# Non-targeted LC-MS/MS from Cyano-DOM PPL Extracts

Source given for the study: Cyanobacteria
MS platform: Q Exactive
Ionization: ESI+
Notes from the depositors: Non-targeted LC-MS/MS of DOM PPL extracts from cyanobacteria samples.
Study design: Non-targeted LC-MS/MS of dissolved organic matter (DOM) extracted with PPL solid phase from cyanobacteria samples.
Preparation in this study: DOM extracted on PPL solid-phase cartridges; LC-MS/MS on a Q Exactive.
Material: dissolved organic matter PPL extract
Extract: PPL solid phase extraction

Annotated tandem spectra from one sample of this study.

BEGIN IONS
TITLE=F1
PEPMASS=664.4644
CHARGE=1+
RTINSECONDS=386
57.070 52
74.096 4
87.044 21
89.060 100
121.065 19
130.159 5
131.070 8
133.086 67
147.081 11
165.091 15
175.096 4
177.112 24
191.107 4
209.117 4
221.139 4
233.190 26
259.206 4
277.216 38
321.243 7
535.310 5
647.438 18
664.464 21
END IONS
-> Main product ions: 277.216 C18H29O2+, 133.086 C6H13O3+, 89.060 C4H9O2+, 57.070 C4H9+. Ion formula C34H66NO11+; adduct and structure open. Confidence 1.00.

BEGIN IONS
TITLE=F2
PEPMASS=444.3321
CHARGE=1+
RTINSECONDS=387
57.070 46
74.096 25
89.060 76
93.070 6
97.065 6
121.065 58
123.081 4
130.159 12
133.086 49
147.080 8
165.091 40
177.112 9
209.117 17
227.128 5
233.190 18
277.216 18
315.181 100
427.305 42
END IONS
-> Assigned ions: 427.305 C24H43O6+, 315.181 C16H27O6+, 121.065 C8H9O+, 57.070 C4H9+. Ion formula C24H46NO6+; adduct and structure open. Confidence 1.00.

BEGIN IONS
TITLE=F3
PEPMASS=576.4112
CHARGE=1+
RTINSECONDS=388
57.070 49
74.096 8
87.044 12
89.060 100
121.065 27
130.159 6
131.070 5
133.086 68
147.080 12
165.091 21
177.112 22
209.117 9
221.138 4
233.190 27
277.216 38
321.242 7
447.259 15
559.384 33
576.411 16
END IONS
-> Main product ions: 559.384 C30H55O9+, 277.216 C18H29O2+, 133.086 C6H13O3+, 121.065 C8H9O+, 89.060 C4H9O2+, 57.070 C4H9+. Ion formula C30H58NO9+; adduct and structure open. Confidence 1.00.

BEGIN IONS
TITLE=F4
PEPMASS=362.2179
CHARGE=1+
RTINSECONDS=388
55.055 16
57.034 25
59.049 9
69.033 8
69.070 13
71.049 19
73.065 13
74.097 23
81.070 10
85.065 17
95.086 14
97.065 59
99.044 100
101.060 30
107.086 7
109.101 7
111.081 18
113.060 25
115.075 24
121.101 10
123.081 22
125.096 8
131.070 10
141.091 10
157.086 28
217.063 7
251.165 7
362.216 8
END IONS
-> Assigned ions: 101.060 C5H9O2+, 99.044 C5H7O2+, 97.065 C6H9O+. Ion formula C17H32NO7+; adduct and structure open. Confidence 0.96.

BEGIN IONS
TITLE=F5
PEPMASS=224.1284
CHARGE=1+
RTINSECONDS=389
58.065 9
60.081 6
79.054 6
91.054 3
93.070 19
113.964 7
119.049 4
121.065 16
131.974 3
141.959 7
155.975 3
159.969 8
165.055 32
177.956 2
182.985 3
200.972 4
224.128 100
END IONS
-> Fragment formulas: 165.055 C9H9O3+, 121.065 C8H9O+, 93.070 C7H9+. Ion formula C12H18NO3+; adduct and structure open. Confidence 1.00.

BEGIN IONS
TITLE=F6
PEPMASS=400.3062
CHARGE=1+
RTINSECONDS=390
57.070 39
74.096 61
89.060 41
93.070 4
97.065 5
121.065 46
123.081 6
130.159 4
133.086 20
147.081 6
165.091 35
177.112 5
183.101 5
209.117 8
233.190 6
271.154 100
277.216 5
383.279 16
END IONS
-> Main product ions: 271.154 C14H23O5+, 165.091 C10H13O2+, 121.065 C8H9O+, 57.070 C4H9+. Ion formula C22H42NO5+; adduct and structure open. Likely class: Benzene and substituted derivatives. Confidence 1.00.

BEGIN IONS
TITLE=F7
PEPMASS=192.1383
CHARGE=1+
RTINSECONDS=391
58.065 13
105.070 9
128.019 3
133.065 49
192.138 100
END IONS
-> Fragment formulas: 133.065 C9H9O+, 105.070 C8H9+, 58.065 C3H8N+. Ion formula C12H18NO+; adduct and structure open. Confidence 0.91.
Possible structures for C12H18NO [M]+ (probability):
(4-acetylphenyl)methyl-trimethylazanium, CC(=O)c1ccc(C[N+](C)(C)C)cc1: 30%
not listed: 70%

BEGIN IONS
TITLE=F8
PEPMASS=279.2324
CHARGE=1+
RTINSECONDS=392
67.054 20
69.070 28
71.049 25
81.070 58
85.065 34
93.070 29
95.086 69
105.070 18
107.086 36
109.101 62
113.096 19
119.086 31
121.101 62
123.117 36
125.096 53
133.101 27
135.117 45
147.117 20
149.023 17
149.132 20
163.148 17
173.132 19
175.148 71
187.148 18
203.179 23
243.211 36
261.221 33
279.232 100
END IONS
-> Assigned ions: 175.148 C13H19+, 121.101 C9H13+, 109.101 C8H13+, 95.086 C7H11+. Ion formula C18H31O2+; adduct and structure open. Likely class: Fatty Acyls. Confidence 1.00.

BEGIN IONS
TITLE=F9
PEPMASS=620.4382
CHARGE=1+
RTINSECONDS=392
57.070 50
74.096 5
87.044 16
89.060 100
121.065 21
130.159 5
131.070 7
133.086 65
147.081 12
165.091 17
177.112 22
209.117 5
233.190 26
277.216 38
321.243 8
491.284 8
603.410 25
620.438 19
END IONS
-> Main product ions: 133.086 C6H13O3+, 89.060 C4H9O2+. Ion formula C32H62NO10+; adduct and structure open. Confidence 1.00.

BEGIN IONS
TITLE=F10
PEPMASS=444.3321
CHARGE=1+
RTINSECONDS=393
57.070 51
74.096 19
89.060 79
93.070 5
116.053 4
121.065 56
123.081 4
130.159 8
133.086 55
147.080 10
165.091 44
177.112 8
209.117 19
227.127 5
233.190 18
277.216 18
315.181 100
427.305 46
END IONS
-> Peaks explained: 427.305 C24H43O6+, 315.181 C16H27O6+, 121.065 C8H9O+, 57.070 C4H9+. Ion formula C24H46NO6+; adduct and structure open. Confidence 1.00.

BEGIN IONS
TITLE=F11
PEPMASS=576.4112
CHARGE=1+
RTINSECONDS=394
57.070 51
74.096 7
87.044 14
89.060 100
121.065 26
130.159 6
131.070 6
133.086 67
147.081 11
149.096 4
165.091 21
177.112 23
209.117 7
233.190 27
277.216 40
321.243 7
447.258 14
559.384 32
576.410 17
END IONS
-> Fragment formulas: 133.086 C6H13O3+, 89.060 C4H9O2+, 57.070 C4H9+. Ion formula C30H58NO9+; adduct and structure open. Confidence 1.00.

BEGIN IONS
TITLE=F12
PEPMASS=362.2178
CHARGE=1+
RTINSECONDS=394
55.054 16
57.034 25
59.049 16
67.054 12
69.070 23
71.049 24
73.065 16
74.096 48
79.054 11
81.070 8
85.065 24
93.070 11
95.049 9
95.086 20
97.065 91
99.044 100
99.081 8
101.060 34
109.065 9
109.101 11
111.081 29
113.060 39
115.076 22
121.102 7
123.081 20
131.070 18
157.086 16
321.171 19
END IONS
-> Main product ions: 99.044 C5H7O2+, 97.065 C6H9O+. Ion formula C17H32NO7+; adduct and structure open. Confidence 0.98.

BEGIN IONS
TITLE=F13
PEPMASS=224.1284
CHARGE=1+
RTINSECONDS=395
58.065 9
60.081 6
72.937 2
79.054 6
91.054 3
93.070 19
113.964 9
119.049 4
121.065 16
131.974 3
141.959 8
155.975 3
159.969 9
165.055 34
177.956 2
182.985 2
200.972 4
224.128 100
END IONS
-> Fragment formulas: 165.055 C9H9O3+, 121.065 C8H9O+, 93.070 C7H9+, 79.054 C6H7+, 60.081 C3H10N+, 58.065 C3H8N+. Ion formula C12H18NO3+; adduct and structure open. Confidence 1.00.

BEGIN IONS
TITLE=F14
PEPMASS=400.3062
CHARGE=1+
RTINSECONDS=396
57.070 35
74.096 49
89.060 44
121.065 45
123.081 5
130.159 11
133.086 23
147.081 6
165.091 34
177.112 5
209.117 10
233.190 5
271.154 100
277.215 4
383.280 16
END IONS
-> Main product ions: 271.154 C14H23O5+, 121.065 C8H9O+. Ion formula C22H42NO5+; adduct and structure open. Confidence 1.00.

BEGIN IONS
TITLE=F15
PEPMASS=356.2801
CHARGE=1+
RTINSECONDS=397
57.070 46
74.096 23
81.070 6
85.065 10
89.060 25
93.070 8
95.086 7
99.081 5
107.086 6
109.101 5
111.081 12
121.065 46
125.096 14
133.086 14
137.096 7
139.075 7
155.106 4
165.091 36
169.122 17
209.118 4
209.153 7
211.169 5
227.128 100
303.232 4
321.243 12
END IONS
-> Fragments: 227.128 C12H19O4+, 121.065 C8H9O+, 57.070 C4H9+. Ion formula C20H38NO4+; adduct and structure open. Confidence 1.00.

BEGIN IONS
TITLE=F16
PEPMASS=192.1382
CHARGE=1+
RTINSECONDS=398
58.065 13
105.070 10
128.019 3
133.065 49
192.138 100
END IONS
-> Assigned ions: 133.065 C9H9O+, 105.070 C8H9+, 58.065 C3H8N+. Ion formula C12H18NO+; adduct and structure open. Confidence 0.91.
Possible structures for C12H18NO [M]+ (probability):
(4-acetylphenyl)methyl-trimethylazanium, CC(=O)c1ccc(C[N+](C)(C)C)cc1: 30%
not listed: 70%

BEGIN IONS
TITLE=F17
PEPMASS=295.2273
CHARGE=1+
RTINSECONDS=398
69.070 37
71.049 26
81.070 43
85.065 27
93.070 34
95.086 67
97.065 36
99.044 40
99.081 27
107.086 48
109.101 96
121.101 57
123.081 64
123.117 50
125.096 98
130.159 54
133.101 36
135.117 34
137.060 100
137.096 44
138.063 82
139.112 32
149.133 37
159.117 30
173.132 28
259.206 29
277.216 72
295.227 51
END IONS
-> Peaks explained: 137.060 C8H9O2+, 125.096 C8H13O+. Ion formula C18H31O3+; adduct and structure open. Confidence 1.00.

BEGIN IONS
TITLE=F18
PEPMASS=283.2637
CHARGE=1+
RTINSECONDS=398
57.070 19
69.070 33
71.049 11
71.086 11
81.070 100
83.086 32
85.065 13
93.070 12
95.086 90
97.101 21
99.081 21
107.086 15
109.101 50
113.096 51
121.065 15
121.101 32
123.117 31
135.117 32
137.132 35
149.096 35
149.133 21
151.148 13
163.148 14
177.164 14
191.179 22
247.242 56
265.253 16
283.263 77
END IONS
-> Main product ions: 247.242 C18H31+, 95.086 C7H11+, 81.070 C6H9+. Ion C18H35O2+, likely [M+H]+ of C18H34O2; structure open. Confidence 0.80.

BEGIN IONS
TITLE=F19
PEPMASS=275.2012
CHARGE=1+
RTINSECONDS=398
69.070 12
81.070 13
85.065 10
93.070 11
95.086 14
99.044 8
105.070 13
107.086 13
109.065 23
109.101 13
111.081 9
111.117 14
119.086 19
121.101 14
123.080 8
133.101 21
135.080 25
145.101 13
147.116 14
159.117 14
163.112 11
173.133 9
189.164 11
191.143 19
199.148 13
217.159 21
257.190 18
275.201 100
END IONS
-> Main product ions: 217.159 C15H21O+, 191.143 C13H19O+, 135.080 C9H11O+, 133.101 C10H13+, 119.086 C9H11+, 109.065 C7H9O+. Ion formula C18H27O2+; adduct and structure open. Confidence 1.00.
Possible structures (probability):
CC(=O)C=CC=C(C)C=CC12OC1(C)CCCC2(C)C as [M+H]+: 30%
CC(=O)C=CC=C(C)C=CC1(O)C(C)(C)CCCC1(C)O as [M+H-H2O]+ (in silico): 5%
CC(=O)CCC1C(C)=CC(=O)C2C(C)(C)CC(O)CC12C as [M+H-H2O]+: 4%
not listed: 61%

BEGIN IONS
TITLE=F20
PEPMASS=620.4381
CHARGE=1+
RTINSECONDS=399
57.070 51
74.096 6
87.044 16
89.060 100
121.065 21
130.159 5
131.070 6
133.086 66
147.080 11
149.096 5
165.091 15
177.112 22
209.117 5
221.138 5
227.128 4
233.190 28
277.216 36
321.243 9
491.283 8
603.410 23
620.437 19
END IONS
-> Peaks explained: 133.086 C6H13O3+, 89.060 C4H9O2+. Ion formula C32H62NO10+; adduct and structure open. Confidence 1.00.
